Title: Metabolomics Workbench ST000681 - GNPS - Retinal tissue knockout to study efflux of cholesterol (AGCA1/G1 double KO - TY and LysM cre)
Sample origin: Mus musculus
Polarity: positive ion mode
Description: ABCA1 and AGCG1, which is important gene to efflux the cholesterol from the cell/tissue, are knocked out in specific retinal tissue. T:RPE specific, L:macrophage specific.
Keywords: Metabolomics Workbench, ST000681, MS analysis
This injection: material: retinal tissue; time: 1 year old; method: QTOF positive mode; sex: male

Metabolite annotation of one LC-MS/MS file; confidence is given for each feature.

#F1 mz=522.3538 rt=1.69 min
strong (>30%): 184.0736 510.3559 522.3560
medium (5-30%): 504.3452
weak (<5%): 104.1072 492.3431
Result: LPC 18:1, C26H52NO7P, [M+H]+; lysophosphatidylcholine by its class-specific fragments.
Peaks:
184.0736 C5H15NO4P+
504.3452 C26H51NO6P+ (loss of H2O)
522.3560 precursor

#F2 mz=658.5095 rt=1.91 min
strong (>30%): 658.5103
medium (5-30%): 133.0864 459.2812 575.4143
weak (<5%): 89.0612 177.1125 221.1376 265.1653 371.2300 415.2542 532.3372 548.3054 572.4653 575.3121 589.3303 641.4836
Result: C33H72NO11+; most likely C33H68O11 as [M+NH4]+. No structure assigned.
Peaks:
133.0864 C6H13O3+
177.1125 C8H17O4+
221.1376 C10H21O5+
415.2542 C18H39O10+
459.2812 C20H43O11+
641.4836 C33H69O11+ (loss of NH3)
658.5103 precursor
Possible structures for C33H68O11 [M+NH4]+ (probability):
CCCCCCCCCCCC(C)OCCOCCOCCOCCOCCOCCOCCOCCOCCOCCO 0.13
C13-Alcohol-10-ethoxylate, CCCCCCCCCCCCCOCCOCCOCCOCCOCCOCCOCCOCCOCCOCCO 0.07
something else 0.80

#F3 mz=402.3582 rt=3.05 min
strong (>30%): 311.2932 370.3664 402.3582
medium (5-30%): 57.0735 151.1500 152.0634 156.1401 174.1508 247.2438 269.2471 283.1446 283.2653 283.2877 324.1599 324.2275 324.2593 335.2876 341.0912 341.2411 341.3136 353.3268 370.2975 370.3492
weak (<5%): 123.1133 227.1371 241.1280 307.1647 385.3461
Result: Not annotated.

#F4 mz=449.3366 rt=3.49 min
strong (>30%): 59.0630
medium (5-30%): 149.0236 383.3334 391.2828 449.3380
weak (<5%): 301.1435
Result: Unknown.

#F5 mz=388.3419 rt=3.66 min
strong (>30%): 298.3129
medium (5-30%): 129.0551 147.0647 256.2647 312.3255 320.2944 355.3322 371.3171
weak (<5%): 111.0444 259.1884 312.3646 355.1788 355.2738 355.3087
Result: Tentative composition C22H46NO4+.
Peaks:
111.0444 C6H7O2+
129.0551 C6H9O3+
147.0647 C6H11O4+
256.2647 C16H34NO+
298.3129 C19H40NO+ (loss of C3H6O3)
312.3255 C20H42NO+ (loss of C2H4O3)
320.2944 C21H38NO+ (loss of CH8O3)
371.3171 C22H43O4+ (loss of NH3)

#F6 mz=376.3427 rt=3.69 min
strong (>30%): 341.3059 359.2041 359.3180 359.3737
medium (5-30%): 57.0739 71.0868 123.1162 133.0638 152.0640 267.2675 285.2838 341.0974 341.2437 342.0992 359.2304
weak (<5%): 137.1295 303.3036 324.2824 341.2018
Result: C21H46NO4+; most likely C21H42O4 as [M+NH4]+. No structure assigned.
Peaks:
123.1162 C9H15+
267.2675 C18H35O+
341.3059 C21H41O3+ (loss of H2O + NH3)
359.3180 C21H43O4+ (loss of NH3)

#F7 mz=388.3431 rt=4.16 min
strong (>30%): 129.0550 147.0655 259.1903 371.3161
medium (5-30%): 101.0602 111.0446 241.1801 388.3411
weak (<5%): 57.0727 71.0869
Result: Composition C22H46NO4+; not identified further.
Peaks:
101.0602 C5H9O2+
111.0446 C6H7O2+
129.0550 C6H9O3+
147.0655 C6H11O4+
259.1903 C14H27O4+
371.3161 C22H43O4+ (loss of NH3)
388.3411 precursor

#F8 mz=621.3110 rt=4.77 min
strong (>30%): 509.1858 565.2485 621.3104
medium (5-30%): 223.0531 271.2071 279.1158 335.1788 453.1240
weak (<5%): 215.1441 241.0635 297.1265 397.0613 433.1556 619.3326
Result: C33H51O7P2+; most likely C33H50O7P2 as [M+H]+. No structure assigned. Class: Benzene and substituted derivatives.
Peaks:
215.1441 C15H19O+
223.0531 C11H12O3P+
271.2071 C19H27O+
397.0613 C17H19O7P2+
433.1556 C19H31O7P2+
453.1240 C21H27O7P2+
509.1858 C25H35O7P2+
565.2485 C29H43O7P2+ (loss of C4H8)
621.3104 precursor
Possible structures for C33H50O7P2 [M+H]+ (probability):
CC(C)(C)c1ccc(OP2OCC3(CO2)COP(=O)(Oc2ccc(C(C)(C)C)cc2C(C)(C)C)OC3)c(C(C)(C)C)c1 0.30
CC(C)(C)c1ccc(OP2(=O)OCC3(CO2)COP(=O)(c2ccc(C(C)(C)C)cc2C(C)(C)C)OC3)c(C(C)(C)C)c1 (in silico) 0.04
something else 0.66

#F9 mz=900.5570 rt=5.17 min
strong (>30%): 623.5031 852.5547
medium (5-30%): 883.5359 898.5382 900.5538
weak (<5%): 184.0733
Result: Fragments are those of a phosphatidylinositol. Mass fits PI 38:6, C47H79O13P, as [M+NH4]+.
Peaks:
883.5359 C47H80O13P+ (loss of NH3)
900.5538 precursor

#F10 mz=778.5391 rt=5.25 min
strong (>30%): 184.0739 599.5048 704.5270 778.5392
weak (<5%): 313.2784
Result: Fragments are those of a phosphatidylcholine. Mass fits PC 36:6, C44H76NO8P, as [M+H]+.
Peaks:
184.0739 C5H15NO4P+
599.5048 C39H67O4+
778.5392 precursor

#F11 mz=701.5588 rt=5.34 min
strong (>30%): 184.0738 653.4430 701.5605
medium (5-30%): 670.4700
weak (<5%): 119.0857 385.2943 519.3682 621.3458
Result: SM 34:2;O2, C39H77N2O6P, [M+H]+; sphingomyelin by its class-specific fragments.
Peaks:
119.0857 C9H11+
184.0738 C5H15NO4P+
701.5605 precursor

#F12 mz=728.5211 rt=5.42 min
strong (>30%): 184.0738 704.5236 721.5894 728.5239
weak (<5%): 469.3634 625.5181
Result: Lipid: PC 32:3 (C40H74NO8P, [M+H]+).
Peaks:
184.0738 C5H15NO4P+
728.5239 precursor

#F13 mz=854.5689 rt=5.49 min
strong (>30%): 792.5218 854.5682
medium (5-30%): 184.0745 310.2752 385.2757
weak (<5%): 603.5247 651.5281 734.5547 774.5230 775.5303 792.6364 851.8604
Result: Level 3: PC 42:10 | C50H80NO8P | [M+H]+.
Peaks:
184.0745 C5H15NO4P+
310.2752 C19H36NO2+
385.2757 C25H37O3+
774.5230 C48H73NO5P+ (loss of C2H8O3)
854.5682 precursor

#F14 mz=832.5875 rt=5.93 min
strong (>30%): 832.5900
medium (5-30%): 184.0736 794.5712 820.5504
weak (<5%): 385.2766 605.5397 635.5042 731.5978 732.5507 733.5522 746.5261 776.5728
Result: [M+H]+ of PC 40:7, C48H82NO8P (rule-based lipid annotation).
Peaks:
184.0736 C5H15NO4P+
731.5978 C45H82NO4P+•
733.5522 C44H78O6P+ (loss of C4H5NO2)
746.5261 C47H73NO4P+ (loss of CH10O4)
776.5728 C46H81O7P+•
794.5712 C45H81NO8P+ (loss of C3H2)
832.5900 precursor

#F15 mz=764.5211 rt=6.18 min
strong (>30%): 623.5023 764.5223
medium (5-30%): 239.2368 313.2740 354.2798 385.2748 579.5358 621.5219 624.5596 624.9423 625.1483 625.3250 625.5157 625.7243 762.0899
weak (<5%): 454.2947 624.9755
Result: PE 38:6, C43H74NO8P, [M+H]+; phosphatidylethanolamine by its class-specific fragments. Only the total of carbons and double bonds is known.
Peaks:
239.2368 C16H31O+
313.2740 C19H37O3+
354.2798 C24H36NO+
385.2748 C25H37O3+
579.5358 C37H71O4+
621.5219 C42H69O3+
764.5223 precursor

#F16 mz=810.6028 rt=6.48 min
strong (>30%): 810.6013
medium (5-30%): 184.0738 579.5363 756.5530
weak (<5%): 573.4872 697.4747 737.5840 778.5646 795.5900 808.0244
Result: phosphatidylcholine; PC 38:4; C46H84NO8P; [M+H]+.
Peaks:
184.0738 C5H15NO4P+
573.4872 C37H65O4+
579.5363 C37H71O4+
756.5530 C42H79NO8P+ (loss of C4H6)
810.6013 precursor

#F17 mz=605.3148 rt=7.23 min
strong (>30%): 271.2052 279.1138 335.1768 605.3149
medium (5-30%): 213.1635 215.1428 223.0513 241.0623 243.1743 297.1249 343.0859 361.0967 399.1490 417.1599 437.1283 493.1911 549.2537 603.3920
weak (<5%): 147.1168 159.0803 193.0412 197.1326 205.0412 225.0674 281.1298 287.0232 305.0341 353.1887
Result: C33H50O6P2, [M+H]+: Bis (2,4-di-tert-butylphenyl) pentaerythritol diphosphite or an isomer (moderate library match). O(c1ccc(C(C)(C)C)cc1C(C)(C)C)P1OCC2(CO1)COP(Oc1ccc(C(C)(C)C)cc1C(C)(C)C)OC2.
Peaks:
159.0803 C11H11O+
213.1635 C16H21+
215.1428 C15H19O+
243.1743 C17H23O+
271.2052 C19H27O+
605.3149 precursor

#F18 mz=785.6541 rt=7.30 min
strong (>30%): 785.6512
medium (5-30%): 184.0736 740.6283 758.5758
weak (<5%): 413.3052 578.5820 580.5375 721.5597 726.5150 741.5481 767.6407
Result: Lipid: SM 40:2;O2 (C45H89N2O6P, [M+H]+).
Peaks:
184.0736 C5H15NO4P+
785.6512 precursor

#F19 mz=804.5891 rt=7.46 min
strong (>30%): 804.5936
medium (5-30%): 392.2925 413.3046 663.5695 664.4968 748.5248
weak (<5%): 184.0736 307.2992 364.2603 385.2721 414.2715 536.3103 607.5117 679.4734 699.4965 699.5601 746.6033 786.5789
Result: Composition C47H83NO7P+; not identified further. Class: Glycerophospholipids.
Peaks:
184.0736 C5H15NO4P+
364.2603 C18H39NO4P+
392.2925 C20H43NO4P+
679.4734 C39H68O7P+
699.4965 C42H70NO5P+•
748.5248 C43H75NO7P+ (loss of C4H8)
786.5789 C47H81NO6P+ (loss of H2O)
804.5936 precursor

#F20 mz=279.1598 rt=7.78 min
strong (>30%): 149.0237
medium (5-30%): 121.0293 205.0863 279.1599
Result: C16H23O4+; most likely C16H22O4 as [M+H]+. No structure assigned.
Peaks:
121.0293 C7H5O2+
149.0237 C8H5O3+
205.0863 C12H13O3+ (loss of C4H10O)
279.1599 precursor
Possible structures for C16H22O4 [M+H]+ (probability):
Octyl hydrogen phthalate, CCCCCCCCOC(=O)c1ccccc1C(=O)O 0.49
Dibutyl phthalate, CCCCOC(=O)c1ccccc1C(=O)OCCCC 0.13
Diisobutyl phthalate, CC(C)COC(=O)c1ccccc1C(=O)OCC(C)C 0.03
something else 0.35

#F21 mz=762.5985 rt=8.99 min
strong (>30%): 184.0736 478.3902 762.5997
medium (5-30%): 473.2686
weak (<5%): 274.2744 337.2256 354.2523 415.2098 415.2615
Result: Level 3: PC 34:0 | C42H84NO8P | [M+H]+.
Peaks:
184.0736 C5H15NO4P+
274.2744 C16H36NO2+
762.5997 precursor

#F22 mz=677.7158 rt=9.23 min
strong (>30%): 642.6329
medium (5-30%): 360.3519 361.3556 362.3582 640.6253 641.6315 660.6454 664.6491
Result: Unassigned.

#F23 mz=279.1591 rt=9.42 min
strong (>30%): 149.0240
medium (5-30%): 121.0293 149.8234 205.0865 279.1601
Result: C16H23O4+; most likely C16H22O4 as [M+H]+. No structure assigned.
Peaks:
121.0293 C7H5O2+
149.0240 C8H5O3+
205.0865 C12H13O3+ (loss of C4H10O)
279.1601 precursor
Possible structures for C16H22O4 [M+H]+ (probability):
Octyl hydrogen phthalate, CCCCCCCCOC(=O)c1ccccc1C(=O)O 0.47
Dibutyl phthalate, CCCCOC(=O)c1ccccc1C(=O)OCCCC 0.13
Diisobutyl phthalate, CC(C)COC(=O)c1ccccc1C(=O)OCC(C)C 0.04
something else 0.36

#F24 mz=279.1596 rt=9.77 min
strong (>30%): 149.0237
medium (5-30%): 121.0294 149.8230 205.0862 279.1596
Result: C16H23O4+; most likely C16H22O4 as [M+H]+. No structure assigned.
Peaks:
121.0294 C7H5O2+
149.0237 C8H5O3+
205.0862 C12H13O3+ (loss of C4H10O)
279.1596 precursor
Possible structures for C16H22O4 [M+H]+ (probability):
Octyl hydrogen phthalate, CCCCCCCCOC(=O)c1ccccc1C(=O)O 0.49
Dibutyl phthalate, CCCCOC(=O)c1ccccc1C(=O)OCCCC 0.15
Diisobutyl phthalate, CC(C)COC(=O)c1ccccc1C(=O)OCC(C)C 0.04
something else 0.32
